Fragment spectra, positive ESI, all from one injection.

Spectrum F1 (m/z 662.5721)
341.3049 ... 100 <C21H41O3+>
645.5449 ... 36 <C41H73O5+ loss of NH3>
662.5698 ... 34 <C41H76NO5+ (precursor)>
627.5349 ... 29 <C41H71O4+ loss of H2O + NH3>
361.2744 ... 25 <C23H37O3+>
287.2375 ... 23 <C20H31O+>
269.2269 ... 13 <C20H29+>
203.1795 ... 9 <C15H23+>
339.2870 ... 2
189.1640 ... 2
Assignment: Lipid: DG 18:0_20:4 (C41H72O5, [M+NH4]+). Chain lengths come from the fragments; sn-positions and double-bond positions are open. RT = 8.1 min

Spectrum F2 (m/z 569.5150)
551.5035 ... 100 <C35H67O4+ loss of H2O>
313.2737 ... 94 <C19H37O3+>
569.5145 ... 18 <C35H69O5+ (precursor)>
521.5101 ... 4
239.2351 ... 2
254.2483 ... 2
Assignment: Ion formula probably C35H69O5+. RT = 7.8 min

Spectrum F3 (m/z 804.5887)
804.5923 ... 100 <C47H83NO7P+ (precursor)>
385.2745 ... 29
420.3243 ... 18
663.5662 ... 11
508.2829 ... 3 <C27H43NO6P+>
184.0737 ... 2 <C5H15NO4P+>
335.3306 ... 1
786.5864 ... 1
322.3437 ... 1
621.4858 ... 1
802.0255 ... 1
Assignment: Ion formula C47H83NO7P+; adduct and structure open. Likely class: Glycerophospholipids. RT = 7.7 min

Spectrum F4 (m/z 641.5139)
641.5130 ... 100 <C41H69O5+ (precursor)>
313.2741 ... 73 <C19H37O3+>
311.2376 ... 35 <C22H31O+>
293.2272 ... 15 <C22H29+>
385.2744 ... 12 <C25H37O3+>
623.5034 ... 12 <C41H67O4+ loss of H2O>
269.2270 ... 5 <C20H29+>
227.1798 ... 4 <C17H23+>
213.1637 ... 3
283.2421 ... 2
215.1795 ... 2
201.1638 ... 2
223.1487 ... 2
171.1165 ... 2
211.1480 ... 2
175.1480 ... 2
199.1485 ... 2
267.2100 ... 2
Assignment: Likely formula C41H68O5 ([M+H]+, ion C41H69O5+). Likely class: Glycerolipids. RT = 7.4 min

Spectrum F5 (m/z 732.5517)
732.5539 ... 100 <C40H79NO8P+ (precursor)>
184.0735 ... 15 <C5H15NO4P+>
591.5427 ... 13
385.2746 ... 6 <C25H37O3+>
387.2864 ... 6
591.5747 ... 3 <C39H75O3+ loss of CH4NO5P>
715.5173 ... 3
697.5159 ... 2 <C40H74O7P+ loss of H2O + NH3>
599.5065 ... 2 <C39H67O4+ loss of CH12NO4P>
435.3097 ... 1
573.5032 ... 1 <C34H70O4P+ loss of C6H9NO4>
590.5594 ... 1
311.2384 ... 1 <C22H31O+>
730.2256 ... 1
715.5462 ... 1
623.4880 ... 1
183.1168 ... 1 <C14H15+>
293.2338 ... 1 <C15H33O5+>
Assignment: [M+H]+ of PE 35:1, C40H78NO8P. RT = 7.3 min

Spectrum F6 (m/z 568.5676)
568.5659 ... 100 <C36H74NO3+ (precursor)>
550.5555 ... 70 <C36H72NO2+ loss of H2O>
284.2943 ... 14 <C18H38NO+>
532.5413 ... 5
266.2833 ... 4 <C18H36N+>
268.2996 ... 4
302.3023 ... 3
550.4956 ... 1
Assignment: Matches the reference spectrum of Cer 36:0;O2: C36H73NO3, ion [M+H]+. (ceramide). RT = 7.6 min

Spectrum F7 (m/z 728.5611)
728.5606 ... 100 <C41H79NO7P+ (precursor)>
337.2746 ... 28 <C21H37O3+>
339.2897 ... 18 <C21H39O3+>
587.5409 ... 17 <C39H71O3+ loss of C2H8NO4P>
392.2946 ... 15
365.3054 ... 10 <C23H41O3+>
390.2771 ... 8
364.2622 ... 4
710.5557 ... 2
460.2854 ... 2 <C23H43NO6P+>
579.5329 ... 1 <C37H71O4+ loss of C4H8NO3P>
307.3020 ... 1 <C21H39O+>
294.3168 ... 1
462.2999 ... 1
565.5272 ... 1
292.3010 ... 1
569.5218 ... 1
Assignment: [M+H]+ of PE O-36:3, C41H78NO7P. RT = 7.3 min

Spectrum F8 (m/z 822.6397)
822.6328 ... 100 <C48H89NO7P+ (precursor)>
184.0737 ... 15 <C5H15NO4P+>
764.6074 ... 11 <C46H85O6P+•>
681.5711 ... 6
763.5259 ... 2
763.6046 ... 1 <C46H84O6P+ loss of C2H5NO>
639.5315 ... 1
653.5529 ... 1
680.5711 ... 1
185.0754 ... 1
Assignment: [M+H]+ of PC O-40:5, C48H88NO7P (rule-based lipid annotation). RT = 7.2 min

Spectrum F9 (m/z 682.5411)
682.5404 ... 100 <C43H72NO5+ (precursor)>
337.2742 ... 85 <C21H37O3+>
665.5139 ... 37 <C43H69O5+ loss of NH3>
361.2737 ... 26 <C23H37O3+>
647.5026 ... 25 <C43H67O4+ loss of H2O + NH3>
385.2737 ... 17 <C25H37O3+>
311.2372 ... 9 <C22H31O+>
339.2892 ... 8 <C21H39O3+>
293.2256 ... 6 <C22H29+>
269.2275 ... 5 <C20H29+>
287.2377 ... 3
203.1785 ... 3
227.1790 ... 2
335.2574 ... 2
Assignment: diacylglycerol; DG 40:8; C43H68O5; [M+NH4]+. RT = 7.1 min

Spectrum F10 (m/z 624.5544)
589.5200 ... 100 <C38H69O4+ loss of H2O + NH3>
339.2902 ... 64 <C21H39O3+>
325.2744 ... 57 <C20H37O3+>
624.5556 ... 37 <C38H74NO5+ (precursor)>
607.5284 ... 13 <C38H71O5+ loss of NH3>
327.2899 ... 9 <C20H39O3+>
337.2739 ... 8 <C21H37O3+>
Assignment: Level 3: DG 17:1_18:1 | C38H70O5 | [M+NH4]+. RT = 7.8 min

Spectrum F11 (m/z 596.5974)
596.5964 ... 100 <C38H78NO3+ (precursor)>
578.5854 ... 88 <C38H76NO2+ loss of H2O>
284.2929 ... 11
312.3265 ... 7 <C20H42NO+>
578.5175 ... 6
560.5766 ... 5 <C38H74NO+ loss of 2 H2O>
266.2830 ... 5 <C18H36N+>
302.3047 ... 3 <C18H40NO2+>
561.5261 ... 2
579.5430 ... 2
313.2748 ... 2
Assignment: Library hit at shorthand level: Cer 38:0;O2 | C38H77NO3 | [M+H]+. Sum composition; the individual chains are not resolved. Belongs to ceramide. RT = 8.1 min

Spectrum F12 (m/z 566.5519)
310.3107 ... 100 <C20H40NO+>
566.5525 ... 81 <C36H72NO3+ (precursor)>
328.3216 ... 44 <C20H42NO2+>
282.2789 ... 18 <C18H36NO+>
264.2690 ... 6 <C18H34N+>
300.2892 ... 6 <C18H38NO2+>
548.5415 ... 3
311.2955 ... 3
Assignment: Ion formula C36H72NO3+; adduct and structure open. Likely class: Fatty Acyls. RT = 8.0 min

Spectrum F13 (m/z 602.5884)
602.5865 ... 100 <C40H76NO2+ (precursor)>
262.2527 ... 29 <C18H32N+>
567.5275 ... 16
584.5784 ... 8 <C40H74NO+ loss of H2O>
264.2700 ... 5 <C18H34N+>
280.2633 ... 4 <C18H34NO+>
250.2537 ... 3 <C17H32N+>
283.2643 ... 3 <C18H35O2+>
340.3559 ... 2 <C22H46NO+>
572.5758 ... 2 <C39H74NO+ loss of CH2O>
328.2978 ... 1
585.5406 ... 1
329.3015 ... 1
252.2690 ... 1
311.2971 ... 1
314.2727 ... 1
315.2840 ... 1
282.2784 ... 1
Assignment: Ion formula C40H76NO2+; adduct and structure open. RT = 8.1 min

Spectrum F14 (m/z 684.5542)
339.2894 ... 100 <C21H39O3+>
337.2743 ... 43 <C21H37O3+>
684.5554 ... 41 <C43H74NO5+ (precursor)>
667.5302 ... 30 <C43H71O5+ loss of NH3>
385.2746 ... 19 <C25H37O3+>
649.5195 ... 17 <C43H69O4+ loss of H2O + NH3>
311.2380 ... 10 <C22H31O+>
387.2897 ... 7 <C25H39O3+>
293.2271 ... 6 <C22H29+>
313.2533 ... 4 <C22H33O+>
295.2429 ... 3
227.1795 ... 2
265.2516 ... 2
Assignment: Lipid: DG 40:7 (C43H70O5, [M+NH4]+). RT = 7.4 min

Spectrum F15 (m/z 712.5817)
712.5900 ... 100 <C45H78NO5+ (precursor)>
695.5627 ... 46 <C45H75O5+ loss of NH3>
337.2740 ... 36 <C21H37O3+>
415.3206 ... 29 <C27H43O3+>
677.5509 ... 13 <C45H73O4+ loss of H2O + NH3>
341.2826 ... 6 <C24H37O+>
339.2807 ... 3
365.3042 ... 2
335.2606 ... 1
175.1475 ... 1
413.3032 ... 1
323.2687 ... 1
161.1348 ... 1
367.2870 ... 1
133.1013 ... 1
397.3157 ... 1
149.1348 ... 1
201.1669 ... 1
Assignment: Ion formula probably C45H78NO5+. RT = 7.7 min

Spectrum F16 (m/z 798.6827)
780.6710 ... 100 <C47H90NO7+ loss of H2O>
798.6748 ... 58 <C47H92NO8+ (precursor)>
618.6178 ... 47 <C41H80NO2+ loss of C6H12O6>
264.2683 ... 23 <C18H34N+>
600.6080 ... 15 <C41H78NO+ loss of C6H14O7>
636.6268 ... 6 <C41H82NO3+ loss of C6H10O5>
465.3576 ... 5
439.3421 ... 3
250.2525 ... 3
577.5197 ... 3
602.6221 ... 3
391.2798 ... 2
282.2799 ... 2
Assignment: Ion C47H92NO8+; neutral C47H91NO8, RDBE 3; structure open. RT = 8.2 min

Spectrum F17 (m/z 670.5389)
670.5419 ... 100 <C42H72NO5+ (precursor)>
325.2753 ... 76 <C20H37O3+>
653.5127 ... 22 <C42H69O5+ loss of NH3>
385.2745 ... 17 <C25H37O3+>
635.5025 ... 10 <C42H67O4+ loss of H2O + NH3>
311.2368 ... 9 <C22H31O+>
293.2302 ... 6
233.2227 ... 2
371.2220 ... 2
227.1808 ... 2
Assignment: Head-group and chain ions give diacylglycerol: DG 17:1_22:6, C42H68O5, [M+NH4]+. Chain lengths come from the fragments; sn-positions and double-bond positions are open. RT = 7.3 min

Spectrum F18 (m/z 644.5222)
299.2566 ... 100 <C18H35O3+>
627.4631 ... 89
313.2743 ... 29 <C19H37O3+>
385.2769 ... 21 <C25H37O3+>
371.2239 ... 17
609.4944 ... 16
311.2310 ... 13
293.2241 ... 9
609.4680 ... 7
609.4463 ... 5
131.0835 ... 5
213.1606 ... 5
297.1814 ... 4
223.1493 ... 4
183.1154 ... 4
227.1824 ... 3
626.5174 ... 3
269.2218 ... 3
Assignment: [M+NH4]+ of DG 15:0_22:6, C40H66O5 (rule-based lipid annotation). RT = 7.2 min

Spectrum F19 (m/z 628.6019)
628.6018 ... 100 <C42H78NO2+ (precursor)>
262.2533 ... 31 <C18H32N+>
264.2688 ... 25 <C18H34N+>
610.5924 ... 13 <C42H76NO+ loss of H2O>
593.5388 ... 5
280.2633 ... 5 <C18H34NO+>
282.2787 ... 4 <C18H36NO+>
598.5934 ... 3 <C41H76NO+ loss of CH2O>
250.2528 ... 3 <C17H32N+>
252.2700 ... 2 <C17H34N+>
340.2928 ... 1
328.2925 ... 1
341.2961 ... 1
329.2997 ... 1
339.2884 ... 1
327.2906 ... 1
Assignment: Ion formula C42H78NO2+; adduct and structure open. RT = 8.1 min

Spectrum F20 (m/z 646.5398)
646.5397 ... 100 <C40H72NO5+ (precursor)>
325.2744 ... 66 <C20H37O3+>
629.5121 ... 38 <C40H69O5+ loss of NH3>
611.5050 ... 23 <C40H67O4+ loss of H2O + NH3>
361.2759 ... 15 <C23H37O3+>
287.2374 ... 12 <C20H31O+>
269.2256 ... 7 <C20H29+>
313.2727 ... 6 <C19H37O3+>
203.1811 ... 5 <C15H23+>
299.2538 ... 5
337.2771 ... 3
373.2712 ... 3
339.2899 ... 3
387.2864 ... 2
373.2361 ... 2
185.1329 ... 2
171.1166 ... 1
131.0852 ... 1
Assignment: Level 3: DG 17:1_20:4 | C40H68O5 | [M+NH4]+. RT = 7.3 min

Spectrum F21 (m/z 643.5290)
643.5274 ... 100 <C41H71O5+ (precursor)>
339.2904 ... 13 <C21H39O3+>
313.2687 ... 10
625.5190 ... 10 <C41H69O4+ loss of H2O>
287.2385 ... 7 <C20H31O+>
387.2917 ... 4 <C25H39O3+>
269.2281 ... 3 <C20H29+>
361.2754 ... 3 <C23H37O3+>
203.1803 ... 2 <C15H23+>
295.2438 ... 1 <C22H31+>
201.1642 ... 1 <C15H21+>
551.4874 ... 1
641.4815 ... 1
189.1658 ... 1
259.2434 ... 1 <C19H31+>
215.1808 ... 1 <C16H23+>
175.1499 ... 1
171.1170 ... 1 <C13H15+>
Assignment: Ion formula probably C41H71O5+. RT = 7.6 min

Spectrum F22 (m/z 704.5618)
704.5616 ... 100 <C39H79NO7P+ (precursor)>
313.2732 ... 27 <C19H37O3+>
392.2932 ... 15 <C20H43NO4P+>
563.5411 ... 9 <C37H71O3+ loss of C2H8NO4P>
184.0734 ... 8 <C5H15NO4P+>
341.3030 ... 3
686.5494 ... 2 <C39H77NO6P+ loss of H2O>
436.2778 ... 1
294.3145 ... 1 <C20H40N+>
307.3007 ... 1 <C21H39O+>
466.3361 ... 1
185.0759 ... 1
364.2588 ... 1
687.5483 ... 1
257.2435 ... 1
669.5352 ... 1
669.5601 ... 1
Assignment: Ion formula C39H79NO7P+; adduct and structure open. Likely class: Glycerophospholipids. RT = 7.7 min

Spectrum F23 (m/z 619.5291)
619.5302 ... 100 <C39H71O5+ (precursor)>
601.5195 ... 58 <C39H69O4+ loss of H2O>
313.2737 ... 10 <C19H37O3+>
363.2906 ... 8 <C23H39O3+>
289.2531 ... 5 <C20H33O+>
527.4793 ... 5 <C36H63O2+ loss of C3H8O3>
339.2891 ... 5 <C21H39O3+>
337.2766 ... 4
545.4919 ... 3 <C36H65O3+ loss of C3H6O2>
271.2444 ... 1
509.4711 ... 1
Assignment: Ion formula C39H71O5+; adduct and structure open. Likely class: Glycerolipids. RT = 7.7 min

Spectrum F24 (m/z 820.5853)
820.5933 ... 100 <C47H83NO8P+ (precursor)>
679.5658 ... 77 <C45H75O4+ loss of C2H8NO4P>
762.5990 ... 14
184.0731 ... 4 <C5H15NO4P+>
577.5148 ... 2
Assignment: The ion is best explained as C47H83NO8P+. RT = 7.5 min

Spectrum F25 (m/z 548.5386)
548.5404 ... 100 <C36H70NO2+ (precursor)>
264.2690 ... 64 <C18H34N+>
530.5299 ... 11 <C36H68NO+ loss of H2O>
282.2801 ... 9 <C18H36NO+>
252.2680 ... 6 <C17H34N+>
518.5291 ... 3 <C35H68NO+ loss of CH2O>
236.2388 ... 2
284.2957 ... 2
Assignment: Ion formula C36H70NO2+; adduct and structure open. Likely class: Sphingolipids. RT = 7.4 min

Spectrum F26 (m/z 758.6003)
184.0728 ... 100 <C5H15NO4P+>
617.5848 ... 43 <C41H77O3+ loss of C2H8NO4P>
756.1457 ... 2
124.9989 ... 2
Assignment: Ion formula C43H85NO7P+; adduct and structure open. Likely class: Glycerophospholipids. RT = 8.0 min

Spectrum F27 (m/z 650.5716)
615.5353 ... 100 <C40H71O4+ loss of H2O + NH3>
650.5715 ... 67 <C40H76NO5+ (precursor)>
353.3061 ... 43 <C22H41O3+>
337.2745 ... 40 <C21H37O3+>
633.5453 ... 30 <C40H73O5+ loss of NH3>
339.2900 ... 19 <C21H39O3+>
351.2901 ... 15 <C22H39O3+>
632.6310 ... 3
325.2730 ... 3
365.3054 ... 2
327.2906 ... 2
Assignment: [M+NH4]+ of DG 37:3, C40H72O5 (rule-based lipid annotation). Sum composition; the individual chains are not resolved. RT = 7.9 min

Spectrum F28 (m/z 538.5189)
282.2789 ... 100 <C18H36NO+>
538.5186 ... 66 <C34H68NO3+ (precursor)>
300.2909 ... 36 <C18H38NO2+>
264.2697 ... 7 <C18H34N+>
520.5072 ... 3
283.2626 ... 3
Assignment: Likely formula C34H67NO3 ([M+H]+, ion C34H68NO3+). Likely class: Fatty Acyls. RT = 7.5 min.
Chance of each structure for C34H67NO3 [M+H]+: 0.28 2-(hexadecanoylamino)ethyl hexadecanoate, CCCCCCCCCCCCCCCC(=O)NCCOC(=O)CCCCCCCCCCCCCCC; 0.18 N-hexadecanoyl-N-(2-hydroxyethyl)hexadecanamide, CCCCCCCCCCCCCCCC(=O)N(CCO)C(=O)CCCCCCCCCCCCCCC; 0.04 2-(2-heptylnonanoylamino)ethyl 2-hexyldecanoate, CCCCCCCCC(CCCCCC)C(=O)OCCNC(=O)C(CCCCCCC)CCCCCCC; 0.50 something else

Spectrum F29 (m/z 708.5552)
708.5587 ... 100 <C45H74NO5+ (precursor)>
363.2920 ... 71
691.5273 ... 27 <C45H71O5+ loss of NH3>
385.2737 ... 19 <C25H37O3+>
673.5170 ... 13 <C45H69O4+ loss of H2O + NH3>
311.2392 ... 7 <C22H31O+>
293.2288 ... 4 <C22H29+>
365.3064 ... 4 <C23H41O3+>
387.2916 ... 3
227.1798 ... 2
289.2584 ... 2
Assignment: Ion formula C45H74NO5+; adduct and structure open. Likely class: Glycerolipids. RT = 7.3 min

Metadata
Source: Mus musculus
Sample: genotype: wild type; method: QTOF positive mode; material: liver; medium: high fat diet for 10 weeks
Project: Metabolomics Workbench ST000683 - GNPS - Untargeted Lipidomics for hepatic lipid profile wild type versus knockout
MassIVE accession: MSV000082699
